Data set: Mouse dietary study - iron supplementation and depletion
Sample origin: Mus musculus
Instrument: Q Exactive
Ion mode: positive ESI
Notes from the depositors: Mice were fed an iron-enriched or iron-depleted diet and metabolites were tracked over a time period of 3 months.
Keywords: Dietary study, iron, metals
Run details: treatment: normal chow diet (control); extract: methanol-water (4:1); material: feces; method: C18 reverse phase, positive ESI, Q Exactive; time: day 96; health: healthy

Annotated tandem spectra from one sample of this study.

{"spectrum_id": 1, "prec_mz": 538.3995, "z": "1+", "rt_sec": 608, "mz": [397.3829, 189.1644, 184.0736, 175.1486, 161.1325, 149.1328, 147.1170, 142.0266, 135.1169, 125.0005, 121.1017, 109.1018, 107.0860, 104.1075, 95.0861, 86.0971, 85.1020, 81.0705], "h": [252, 40, 524, 62, 123, 57, 137, 1000, 109, 45, 42, 79, 43, 404, 119, 104, 45, 61], "assignment": ["C29H49+", "C14H21+", "C5H15NO4P+", "C13H19+", "C12H17+", "C11H17+", "C11H15+", "C2H9NO4P+", "C10H15+", "C2H6O4P+", "C9H13+", "C8H13+", "C8H11+", "C5H14NO+", "C7H11+", "C5H12N+", "C6H13+", "C6H9+"]}
Composition C31H57NO4P+; not identified further.

{"spectrum_id": 2, "prec_mz": 445.3271, "z": "1+", "rt_sec": 608, "mz": [445.3324, 427.3166, 207.1016, 205.1228, 203.1066, 191.1066, 189.0918, 167.0706, 165.0914, 165.0548, 151.0758, 149.0966, 123.1169, 109.1018, 107.0860, 95.0861, 83.0861, 81.0706], "h": [393, 143, 74, 333, 105, 114, 73, 634, 1000, 66, 340, 480, 111, 191, 76, 238, 73, 195], "assignment": ["C23H45N2O6+ precursor", "C23H43N2O5+", "C12H15O3+", "C13H17O2+", "C13H15O2+", "C12H15O2+", "C12H13O2+", "C9H11O3+", "C10H13O2+", "C9H9O3+", "C9H11O2+", "C10H13O+", "C9H15+", "C8H13+", "C8H11+", "C7H11+", "C6H11+", "C6H9+"]}
Formula only (level 4): ion C23H45N2O6+; adduct uncertain.

{"spectrum_id": 3, "prec_mz": 538.4016, "z": "1+", "rt_sec": 611, "mz": [397.3838, 229.1953, 189.1650, 184.0735, 175.1493, 161.1328, 149.1330, 147.1168, 142.0266, 135.1175, 133.1019, 121.1020, 109.1015, 104.1075, 97.1018, 95.0861, 86.0973, 81.0708], "h": [289, 38, 38, 256, 47, 127, 53, 150, 1000, 76, 37, 72, 92, 200, 40, 93, 41, 81], "assignment": ["C29H49+", "", "", "C5H15NO4P+", "C13H19+", "C12H17+", "C11H17+", "C11H15+", "C2H9NO4P+", "C10H15+", "", "C9H13+", "C8H13+", "C5H14NO+", "", "C7H11+", "C5H12N+", "C6H9+"]}
Composition C31H57NO4P+; not identified further.
